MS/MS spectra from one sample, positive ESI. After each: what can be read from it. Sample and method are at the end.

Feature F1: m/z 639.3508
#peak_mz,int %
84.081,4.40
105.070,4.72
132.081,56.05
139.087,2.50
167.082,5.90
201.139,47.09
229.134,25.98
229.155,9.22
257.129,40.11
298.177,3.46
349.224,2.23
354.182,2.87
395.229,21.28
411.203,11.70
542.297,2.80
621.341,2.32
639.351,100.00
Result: C33H47N6O7+; most likely C33H46N6O7 as [M+H]+. No structure assigned. Retention 6.7 min.
Peaks: 84.081 = C5H10N+ | 105.070 = C8H9+ | 132.081 = C9H10N+ | 139.087 = C7H11N2O+ | 167.082 = C8H11N2O2+ | 201.139 = C13H17N2+ | 229.134 = C14H17N2O+ | 229.155 = C11H21N2O3+ | 257.129 = C15H17N2O2+ | 298.177 = C14H24N3O4+ | 395.229 = C19H31N4O5+ | 411.203 = C22H27N4O4+ | 542.297 = C28H40N5O6+ loss of C5H7NO | 639.351 = C33H47N6O7+ precursor

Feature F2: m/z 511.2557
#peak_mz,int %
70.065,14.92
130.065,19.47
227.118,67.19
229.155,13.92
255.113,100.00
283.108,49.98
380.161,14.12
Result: C27H35N4O6+; most likely C27H34N4O6 as [M+H]+. No structure assigned. Retention 6.7 min.
Peaks: 70.065 = C4H8N+ | 130.065 = C9H8N+ | 227.118 = C14H15N2O+ | 229.155 = C11H21N2O3+ | 255.113 = C15H15N2O2+ | 283.108 = C16H15N2O3+ | 380.161 = C21H22N3O4+ loss of C6H13NO2

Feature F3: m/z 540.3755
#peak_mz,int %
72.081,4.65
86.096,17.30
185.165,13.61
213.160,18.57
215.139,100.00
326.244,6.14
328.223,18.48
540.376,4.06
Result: C27H50N5O6+; most likely C27H49N5O6 as [M+H]+. No structure assigned. Retention 6.7 min.
Peaks: 72.081 = C4H10N+ | 86.096 = C5H12N+ | 185.165 = C10H21N2O+ | 213.160 = C11H21N2O2+ | 215.139 = C10H19N2O3+ | 326.244 = C17H32N3O3+ | 328.223 = C16H30N3O4+ | 540.376 = C27H50N5O6+ precursor

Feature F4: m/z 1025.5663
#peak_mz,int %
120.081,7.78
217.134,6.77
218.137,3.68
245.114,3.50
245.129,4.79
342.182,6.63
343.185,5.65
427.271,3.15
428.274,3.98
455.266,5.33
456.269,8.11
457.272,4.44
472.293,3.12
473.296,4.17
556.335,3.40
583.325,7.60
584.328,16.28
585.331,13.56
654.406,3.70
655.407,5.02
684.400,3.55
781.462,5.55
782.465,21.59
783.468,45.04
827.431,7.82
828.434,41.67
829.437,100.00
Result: Unknown. Retention 6.8 min.

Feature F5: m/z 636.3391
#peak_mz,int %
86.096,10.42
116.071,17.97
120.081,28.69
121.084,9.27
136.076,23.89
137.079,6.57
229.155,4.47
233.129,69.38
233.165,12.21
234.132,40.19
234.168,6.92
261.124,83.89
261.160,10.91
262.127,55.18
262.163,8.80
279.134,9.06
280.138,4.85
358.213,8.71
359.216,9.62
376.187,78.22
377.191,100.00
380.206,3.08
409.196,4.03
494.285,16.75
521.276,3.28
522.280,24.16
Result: C34H46N5O7+; most likely C34H45N5O7 as [M+H]+. No structure assigned. Retention 6.8 min.
Peaks: 86.096 = C5H12N+ | 116.071 = C5H10NO2+ | 120.081 = C8H10N+ | 136.076 = C8H10NO+ | 229.155 = C11H21N2O3+ | 233.129 = C13H17N2O2+ | 233.165 = C14H21N2O+ | 261.124 = C14H17N2O3+ | 261.160 = C15H21N2O2+ | 279.134 = C14H19N2O4+ | 358.213 = C20H28N3O3+ | 377.191 = C14H27N5O7+• | 409.196 = C20H29N2O7+ | 494.285 = C25H40N3O7+ loss of C9H6N2

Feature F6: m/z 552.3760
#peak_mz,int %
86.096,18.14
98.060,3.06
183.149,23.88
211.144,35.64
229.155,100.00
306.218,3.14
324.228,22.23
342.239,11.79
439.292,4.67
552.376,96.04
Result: C28H50N5O6+; most likely C28H49N5O6 as [M+H]+. No structure assigned. Retention 6.9 min.
Possible structures for C28H49N5O6 [M+H]+ (probability): 0.33 CC(C)CC(N)C(=O)N1CCCC1C(=O)NC(CC(C)C)C(=O)N1CCCC1C(=O)NC(CC(C)C)C(=O)O | 0.10 CCC(C)C(N)C(=O)N1CCCC1C(=O)NC(C(=O)N1CCCC1C(=O)NC(C(=O)O)C(C)CC)C(C)CC (in silico) | 0.57 none of these
Peaks: 86.096 = C5H12N+ | 183.149 = C10H19N2O+ | 211.144 = C11H19N2O2+ | 229.155 = C11H21N2O3+ | 324.228 = C17H30N3O3+ | 342.239 = C17H32N3O4+ | 439.292 = C22H39N4O5+ loss of C6H11NO | 552.376 = C28H50N5O6+ precursor

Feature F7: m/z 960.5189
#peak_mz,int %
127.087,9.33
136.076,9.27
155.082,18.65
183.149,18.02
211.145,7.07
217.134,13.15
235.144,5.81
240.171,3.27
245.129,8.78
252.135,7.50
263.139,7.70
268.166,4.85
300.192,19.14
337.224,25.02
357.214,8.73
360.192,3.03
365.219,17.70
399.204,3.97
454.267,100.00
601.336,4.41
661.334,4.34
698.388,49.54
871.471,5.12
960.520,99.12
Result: C49H70N9O11+; most likely C49H69N9O11 as [M+H]+. No structure assigned. Retention 7.0 min.
Peaks: 127.087 = C6H11N2O+ | 136.076 = C8H10NO+ | 155.082 = C7H11N2O2+ | 183.149 = C10H19N2O+ | 211.145 = C11H19N2O2+ | 217.134 = C13H17N2O+ | 235.144 = C13H19N2O2+ | 245.129 = C14H17N2O2+ | 252.135 = C12H18N3O3+ | 263.139 = C14H19N2O3+ | 268.166 = C13H22N3O3+ | 337.224 = C17H29N4O3+ | 365.219 = C19H25N8+ | 601.336 = C34H49O9+ | 871.471 = C46H63N8O9+ loss of C3H7NO2 | 960.520 = C49H70N9O11+ precursor

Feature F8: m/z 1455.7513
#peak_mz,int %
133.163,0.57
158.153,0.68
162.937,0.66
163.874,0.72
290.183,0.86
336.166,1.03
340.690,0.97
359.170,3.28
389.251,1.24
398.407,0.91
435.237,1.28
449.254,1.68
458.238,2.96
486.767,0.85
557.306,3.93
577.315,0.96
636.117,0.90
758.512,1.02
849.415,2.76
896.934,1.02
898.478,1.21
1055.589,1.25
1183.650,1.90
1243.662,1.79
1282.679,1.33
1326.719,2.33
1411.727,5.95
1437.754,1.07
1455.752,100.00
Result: Unassigned. Retention 7.1 min.

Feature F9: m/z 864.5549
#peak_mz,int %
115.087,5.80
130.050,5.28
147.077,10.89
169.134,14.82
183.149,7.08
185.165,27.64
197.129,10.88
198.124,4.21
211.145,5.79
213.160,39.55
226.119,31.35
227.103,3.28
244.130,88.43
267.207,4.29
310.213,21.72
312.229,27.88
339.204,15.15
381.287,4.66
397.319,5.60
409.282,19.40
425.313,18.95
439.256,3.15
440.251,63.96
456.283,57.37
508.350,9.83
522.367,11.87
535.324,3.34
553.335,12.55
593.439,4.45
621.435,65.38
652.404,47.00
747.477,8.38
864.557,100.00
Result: C42H74N9O10+; most likely C42H73N9O10 as [M+H]+. No structure assigned. Retention 7.1 min.
Peaks: 115.087 = C5H11N2O+ | 130.050 = C5H8NO3+ | 147.077 = C5H11N2O3+ | 169.134 = C9H17N2O+ | 183.149 = C10H19N2O+ | 185.165 = C10H21N2O+ | 197.129 = C10H17N2O2+ | 198.124 = C9H16N3O2+ | 211.145 = C11H19N2O2+ | 213.160 = C11H21N2O2+ | 226.119 = C10H16N3O3+ | 267.207 = C15H27N2O2+ | 310.213 = C16H28N3O3+ | 312.229 = C16H30N3O3+ | 339.204 = C17H23N8+ | 409.282 = C22H33N8+ | 425.313 = C23H37N8+ | 440.251 = C21H30N9O2+ | 456.283 = C22H34N9O2+ | 522.367 = C28H44N9O+ | 864.557 = C42H74N9O10+ precursor

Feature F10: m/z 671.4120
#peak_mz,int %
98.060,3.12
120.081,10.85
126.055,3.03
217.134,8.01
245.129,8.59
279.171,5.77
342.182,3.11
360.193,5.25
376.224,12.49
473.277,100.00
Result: C35H55N6O7+; most likely C35H54N6O7 as [M+H]+. No structure assigned. Retention 7.2 min.
Possible structures for C35H54N6O7 [M+H]+ (probability): 0.47 CC(C)CC(NC(=O)C(Cc1ccccc1)NC(=O)C1CCCN1C(=O)C1CCCN1C(=O)C(NC(=O)C(N)C(C)C)C(C)C)C(=O)O | 0.03 CCC(C)C(NC(=O)C(Cc1ccccc1)NC(=O)C1CCCN1C(=O)C1CCCN1C(=O)C(NC(=O)C(N)C(C)C)C(C)C)C(=O)O (in silico) | 0.50 none of these
Peaks: 120.081 = C8H10N+ | 217.134 = C13H17N2O+ | 245.129 = C14H17N2O2+ | 279.171 = C15H23N2O3+ | 376.224 = C22H32O5+• | 473.277 = C27H39NO6+•

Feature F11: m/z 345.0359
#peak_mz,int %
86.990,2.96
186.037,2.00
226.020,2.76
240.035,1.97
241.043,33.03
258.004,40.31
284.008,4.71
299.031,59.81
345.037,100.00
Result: C16H13N2O3S2+; most likely C16H12N2O3S2 as [M+H]+. No structure assigned. Retention 7.2 min.
Possible structures for C16H12N2O3S2 [M+H]+ (probability): 0.12 O=C(O)C1CSC(C2=NC3=CC(C=c4cc(O)ccc4=C3)S2)=N1 | 0.10 COc1ccc2c(ccc3nc(C4=NC(C(=O)O)CS4)sc32)c1 (in silico) | 0.03 O=C(O)C1CSC(c2cc(O)c3c(c2)Sc2ccccc2N3)=N1 (in silico) | 0.75 none of these
Peaks: 86.990 = C3H3OS+ | 241.043 = C13H9N2OS+ loss of C3H4O2S | 258.004 = C13H8NOS2+ loss of C3H5NO2 | 299.031 = C15H11N2OS2+ loss of CH2O2 | 345.037 = C16H13N2O3S2+ precursor

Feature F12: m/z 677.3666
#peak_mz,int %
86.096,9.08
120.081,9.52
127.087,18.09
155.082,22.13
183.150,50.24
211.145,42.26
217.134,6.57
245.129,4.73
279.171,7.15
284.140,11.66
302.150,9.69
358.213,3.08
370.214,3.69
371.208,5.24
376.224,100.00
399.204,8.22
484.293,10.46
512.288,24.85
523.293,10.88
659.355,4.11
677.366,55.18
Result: C36H49N6O7+; most likely C36H48N6O7 as [M+H]+. No structure assigned. Retention 7.2 min.
Peaks: 86.096 = C5H12N+ | 120.081 = C8H10N+ | 127.087 = C6H11N2O+ | 155.082 = C7H11N2O2+ | 183.150 = C10H19N2O+ | 211.145 = C11H19N2O2+ | 217.134 = C13H17N2O+ | 245.129 = C14H17N2O2+ | 279.171 = C15H23N2O3+ | 302.150 = C16H20N3O3+ | 371.208 = C20H27N4O3+ | 376.224 = C22H32O5+• | 659.355 = C36H47N6O6+ loss of H2O | 677.366 = C36H49N6O7+ precursor

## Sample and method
Species: Bifidobacterium longum
Mass spectrometer: Orbitrap Fusion Lumos
Preparation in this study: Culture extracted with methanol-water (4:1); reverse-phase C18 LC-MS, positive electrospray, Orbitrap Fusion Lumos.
This injection: material: culture; time: 8 hours; extract: methanol-water (4:1); method: C18 reverse phase, positive ESI, Orbitrap Fusion Lumos; treatment: cholic acid and deoxycholic acid without GR-7
Title: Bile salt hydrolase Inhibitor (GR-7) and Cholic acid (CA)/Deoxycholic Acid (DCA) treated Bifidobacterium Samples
